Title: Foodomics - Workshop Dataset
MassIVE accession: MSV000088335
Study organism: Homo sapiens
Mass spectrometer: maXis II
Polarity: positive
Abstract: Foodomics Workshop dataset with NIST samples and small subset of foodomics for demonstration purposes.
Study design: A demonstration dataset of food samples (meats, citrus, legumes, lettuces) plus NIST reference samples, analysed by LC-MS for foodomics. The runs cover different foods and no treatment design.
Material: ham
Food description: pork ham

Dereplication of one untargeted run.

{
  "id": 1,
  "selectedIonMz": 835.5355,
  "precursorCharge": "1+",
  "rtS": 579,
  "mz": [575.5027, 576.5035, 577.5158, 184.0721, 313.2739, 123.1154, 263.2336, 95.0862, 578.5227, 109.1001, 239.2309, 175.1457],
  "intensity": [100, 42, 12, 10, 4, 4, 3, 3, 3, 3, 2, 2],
  "annotation": ["C37H67O4+", "", "C37H69O4+", "C9H12O4+•", "", "", "", "", "", "", "", ""]
}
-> C43H80O13P+; most likely C43H79O13P as [M+H]+. No structure assigned. Class: Glycerophospholipids. Estimated probability 0.94.

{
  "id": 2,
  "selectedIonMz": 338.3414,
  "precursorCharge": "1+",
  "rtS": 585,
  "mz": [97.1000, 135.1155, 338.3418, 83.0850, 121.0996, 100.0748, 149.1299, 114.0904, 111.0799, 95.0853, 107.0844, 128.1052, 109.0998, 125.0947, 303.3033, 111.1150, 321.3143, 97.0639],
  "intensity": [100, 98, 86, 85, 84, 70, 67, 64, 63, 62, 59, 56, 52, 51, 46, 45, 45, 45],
  "annotation": ["C7H13+", "C10H15+", "C22H44NO+ precursor", "C6H11+", "C9H13+", "C5H10NO+", "", "C6H12NO+", "C7H11O+", "C7H11+", "C8H11+", "C7H14NO+", "C8H13+", "C8H13O+", "C22H39+ (H2O + NH3 lost)", "", "C22H41O+ (NH3 lost)", "C6H9O+"]
}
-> [M+H]+ of FA 22:1 amide, C22H43NO; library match, given at the level the spectrum supports. The chain is known only by its carbons and double bonds. Compound class: fatty acid amide.

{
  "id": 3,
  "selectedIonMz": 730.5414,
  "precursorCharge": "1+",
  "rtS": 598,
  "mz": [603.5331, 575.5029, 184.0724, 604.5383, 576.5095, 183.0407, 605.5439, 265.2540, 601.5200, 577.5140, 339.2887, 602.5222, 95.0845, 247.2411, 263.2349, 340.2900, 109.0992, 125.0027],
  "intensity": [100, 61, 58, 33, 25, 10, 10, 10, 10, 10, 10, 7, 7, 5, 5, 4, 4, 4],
  "annotation": ["C39H71O4+", "", "C5H15NO4P+", "", "C33H71NO4P+", "C5H12O5P+", "", "", "", "", "C21H39O3+", "C35H73NO4P+", "C7H11+", "C18H31+", "C18H31O+", "", "", ""]
}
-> Level 3: PC 32:2 | C40H76NO8P | [M+H]+.

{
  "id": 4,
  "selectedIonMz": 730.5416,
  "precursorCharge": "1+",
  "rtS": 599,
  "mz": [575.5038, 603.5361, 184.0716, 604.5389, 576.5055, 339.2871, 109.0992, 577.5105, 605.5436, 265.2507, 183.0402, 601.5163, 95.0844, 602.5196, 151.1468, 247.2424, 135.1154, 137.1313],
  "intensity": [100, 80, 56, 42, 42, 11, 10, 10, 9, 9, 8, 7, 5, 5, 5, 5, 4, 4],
  "annotation": ["", "", "C5H15NO4P+", "", "", "C21H39O3+", "", "", "", "C18H33O+", "C5H12O5P+", "C39H69O4+", "C7H11+", "C35H73NO4P+", "C11H19+", "", "C10H15+", "C10H17+"]
}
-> Level 3: PC 32:2 | C40H76NO8P | [M+H]+. Only the total of carbons and double bonds is known.

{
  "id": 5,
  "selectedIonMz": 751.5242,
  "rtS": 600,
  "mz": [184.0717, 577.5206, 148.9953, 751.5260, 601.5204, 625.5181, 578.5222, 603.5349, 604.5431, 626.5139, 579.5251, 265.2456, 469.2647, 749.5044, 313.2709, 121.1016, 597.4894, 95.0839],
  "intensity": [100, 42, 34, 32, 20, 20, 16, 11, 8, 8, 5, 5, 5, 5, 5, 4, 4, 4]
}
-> Unknown.

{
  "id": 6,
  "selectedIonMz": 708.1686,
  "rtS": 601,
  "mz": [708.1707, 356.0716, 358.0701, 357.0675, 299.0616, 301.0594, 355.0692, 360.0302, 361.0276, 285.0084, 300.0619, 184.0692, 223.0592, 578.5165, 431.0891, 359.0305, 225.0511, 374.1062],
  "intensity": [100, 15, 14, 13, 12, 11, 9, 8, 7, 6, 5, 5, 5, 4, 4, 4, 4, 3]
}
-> Not annotated.

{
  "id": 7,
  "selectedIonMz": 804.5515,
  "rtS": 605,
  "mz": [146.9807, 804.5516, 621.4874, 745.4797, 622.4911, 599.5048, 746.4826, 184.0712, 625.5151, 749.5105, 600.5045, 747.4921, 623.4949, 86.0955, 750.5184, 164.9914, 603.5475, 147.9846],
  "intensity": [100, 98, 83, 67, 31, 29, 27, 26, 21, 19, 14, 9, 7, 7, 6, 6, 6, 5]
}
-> No annotation.

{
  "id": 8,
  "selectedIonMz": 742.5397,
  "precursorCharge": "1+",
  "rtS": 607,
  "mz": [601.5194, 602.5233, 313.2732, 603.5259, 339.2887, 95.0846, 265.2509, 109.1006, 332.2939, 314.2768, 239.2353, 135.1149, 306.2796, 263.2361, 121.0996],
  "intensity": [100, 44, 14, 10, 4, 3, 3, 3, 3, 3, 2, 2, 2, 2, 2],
  "annotation": ["", "", "C19H37O3+", "", "", "", "", "", "", "", "", "", "", "", ""]
}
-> PE 36:3, C41H76NO8P, [M+H]+; phosphatidylethanolamine by its class-specific fragments.

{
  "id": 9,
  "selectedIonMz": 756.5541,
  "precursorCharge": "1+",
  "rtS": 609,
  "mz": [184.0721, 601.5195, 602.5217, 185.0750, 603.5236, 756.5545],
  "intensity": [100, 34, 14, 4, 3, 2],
  "annotation": ["C5H15NO4P+", "", "", "", "", "C42H79NO8P+ precursor"]
}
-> phosphatidylcholine; PC 34:3; C42H78NO8P; [M+H]+. Sum composition; the individual chains are not resolved.

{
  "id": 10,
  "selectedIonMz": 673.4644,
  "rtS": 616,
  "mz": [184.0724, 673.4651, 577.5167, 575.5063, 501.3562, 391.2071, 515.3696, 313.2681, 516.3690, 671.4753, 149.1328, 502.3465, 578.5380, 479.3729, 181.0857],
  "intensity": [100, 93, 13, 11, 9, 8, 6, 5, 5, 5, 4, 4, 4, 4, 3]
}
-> No annotation.

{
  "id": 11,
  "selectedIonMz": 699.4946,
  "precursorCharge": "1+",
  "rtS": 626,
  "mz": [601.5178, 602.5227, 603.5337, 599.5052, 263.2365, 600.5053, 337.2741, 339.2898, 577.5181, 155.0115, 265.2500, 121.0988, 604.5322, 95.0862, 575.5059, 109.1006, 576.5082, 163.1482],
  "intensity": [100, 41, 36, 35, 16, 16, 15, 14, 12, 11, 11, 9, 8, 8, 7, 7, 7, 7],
  "annotation": ["C39H69O4+ (H3PO4 lost)", "", "C39H71O4+ (HO4P lost)", "", "C18H31O+", "C39H68O4+•", "", "", "C37H69O4+", "", "C18H33O+", "", "", "", "", "C8H13+", "", ""]
}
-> [M+H]+ of PA 36:3, C39H71O8P. Estimated probability 0.95.

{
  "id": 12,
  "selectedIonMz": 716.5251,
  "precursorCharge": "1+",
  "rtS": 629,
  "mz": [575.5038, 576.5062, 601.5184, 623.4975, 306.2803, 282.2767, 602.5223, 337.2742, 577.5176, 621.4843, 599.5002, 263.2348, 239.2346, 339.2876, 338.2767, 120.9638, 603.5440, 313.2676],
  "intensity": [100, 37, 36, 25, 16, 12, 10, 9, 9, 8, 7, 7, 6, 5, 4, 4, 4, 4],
  "annotation": ["", "", "", "C34H72O7P+ (C5H3NO lost)", "", "C18H36NO+", "", "", "C37H69O4+", "", "", "C18H31O+", "C16H31O+", "C21H39O3+", "", "", "", ""]
}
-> Lipid: PE 34:2 (C39H74NO8P, [M+H]+).

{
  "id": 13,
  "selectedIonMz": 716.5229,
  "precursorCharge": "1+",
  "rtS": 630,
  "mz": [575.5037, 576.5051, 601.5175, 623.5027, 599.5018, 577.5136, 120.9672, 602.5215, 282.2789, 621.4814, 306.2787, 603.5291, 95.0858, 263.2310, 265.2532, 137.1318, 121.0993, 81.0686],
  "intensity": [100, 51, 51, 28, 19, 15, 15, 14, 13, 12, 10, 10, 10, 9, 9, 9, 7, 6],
  "annotation": ["", "C33H71NO4P+", "", "C37H70NO4P+•", "", "C37H69O4+", "C2H2O4P+", "", "", "C34H70O7P+ (C5H5NO lost)", "C20H36NO+", "", "C7H11+", "", "", "C10H17+", "", "C6H9+"]
}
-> phosphatidylethanolamine; PE 34:2; C39H74NO8P; [M+H]+.

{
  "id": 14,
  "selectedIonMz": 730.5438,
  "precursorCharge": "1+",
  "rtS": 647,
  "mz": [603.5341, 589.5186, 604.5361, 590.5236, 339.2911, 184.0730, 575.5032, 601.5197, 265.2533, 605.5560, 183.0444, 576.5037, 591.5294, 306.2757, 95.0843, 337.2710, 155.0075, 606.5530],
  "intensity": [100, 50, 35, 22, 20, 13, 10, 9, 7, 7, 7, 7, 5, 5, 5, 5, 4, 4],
  "annotation": ["", "", "", "", "C24H37N+•", "C5H15NO4P+", "", "", "", "", "", "", "", "C20H36NO+", "C7H11+", "C21H37O3+", "", ""]
}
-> Composition C40H77NO8P+; not identified further. Class: Glycerophospholipids. Estimated probability 0.98.

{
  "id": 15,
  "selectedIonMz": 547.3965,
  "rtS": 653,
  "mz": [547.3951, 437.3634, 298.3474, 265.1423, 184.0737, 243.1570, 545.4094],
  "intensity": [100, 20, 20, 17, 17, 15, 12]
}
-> Not annotated.

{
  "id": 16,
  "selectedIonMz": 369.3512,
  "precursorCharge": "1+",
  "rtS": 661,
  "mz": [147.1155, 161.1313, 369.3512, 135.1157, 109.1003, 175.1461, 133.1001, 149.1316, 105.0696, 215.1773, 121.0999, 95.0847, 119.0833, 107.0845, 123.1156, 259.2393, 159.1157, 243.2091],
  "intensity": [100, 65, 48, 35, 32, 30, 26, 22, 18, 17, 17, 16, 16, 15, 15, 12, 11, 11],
  "annotation": ["C11H15+", "C12H17+", "C27H45+ precursor", "C10H15+", "C8H13+", "C13H19+", "C10H13+", "C11H17+", "C8H9+", "C16H23+", "C9H13+", "C7H11+", "", "C8H11+", "C9H15+", "C19H31+", "C12H15+", "C18H27+"]
}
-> Composition C27H45+; not identified further. Class: Steroids and steroid derivatives. Estimated probability 1.00.

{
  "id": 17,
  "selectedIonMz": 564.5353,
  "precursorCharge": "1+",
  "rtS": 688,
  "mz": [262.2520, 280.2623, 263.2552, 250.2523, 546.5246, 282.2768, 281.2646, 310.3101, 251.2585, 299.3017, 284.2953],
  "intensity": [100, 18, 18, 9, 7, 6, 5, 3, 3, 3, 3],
  "annotation": ["C18H32N+", "C18H34NO+", "", "C17H32N+", "", "C18H36NO+", "", "", "", "", ""]
}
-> C36H70NO3+; most likely C36H69NO3 as [M+H]+. No structure assigned. Class: Sphingolipids. Estimated probability 0.96.

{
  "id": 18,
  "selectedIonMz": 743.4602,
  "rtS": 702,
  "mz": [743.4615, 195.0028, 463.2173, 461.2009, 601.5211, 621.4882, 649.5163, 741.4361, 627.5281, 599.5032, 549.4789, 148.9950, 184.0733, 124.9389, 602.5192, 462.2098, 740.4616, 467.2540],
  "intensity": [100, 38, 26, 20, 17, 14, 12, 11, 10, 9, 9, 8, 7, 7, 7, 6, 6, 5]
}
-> Unassigned.

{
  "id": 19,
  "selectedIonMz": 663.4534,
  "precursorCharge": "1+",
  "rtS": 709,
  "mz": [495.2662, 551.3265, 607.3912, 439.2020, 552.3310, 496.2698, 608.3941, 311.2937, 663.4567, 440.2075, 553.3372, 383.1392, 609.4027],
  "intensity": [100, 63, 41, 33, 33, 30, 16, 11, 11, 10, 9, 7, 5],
  "annotation": ["", "C34H48O4P+", "", "C26H32O4P+", "C34H49O4P+•", "", "", "", "C42H64O4P+ precursor", "", "", "C22H24O4P+", "C38H58O4P+ (C4H6 lost)"]
}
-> Putatively Tris(2,4-di-tert-butylphenyl)phosphate (C42H63O4P, [M+H]+): CC(C)(C)c1ccc(OP(=O)(Oc2ccc(C(C)(C)C)cc2C(C)(C)C)Oc2ccc(C(C)(C)C)cc2C(C)(C)C)c(C(C)(C)C)c1. Belongs to Organic phosphoric acids and derivatives.

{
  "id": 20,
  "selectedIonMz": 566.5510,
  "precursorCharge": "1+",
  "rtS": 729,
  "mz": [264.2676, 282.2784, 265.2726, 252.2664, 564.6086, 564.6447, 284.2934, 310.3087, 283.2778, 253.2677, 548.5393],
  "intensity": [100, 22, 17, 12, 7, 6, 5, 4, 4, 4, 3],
  "annotation": ["C18H34N+", "C18H36NO+", "", "C17H34N+", "", "", "C18H38NO+", "C20H40NO+", "", "", ""]
}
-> Fragments are those of a ceramide. Mass fits Cer 18:1;O2/18:0, C36H71NO3, as [M+H]+.
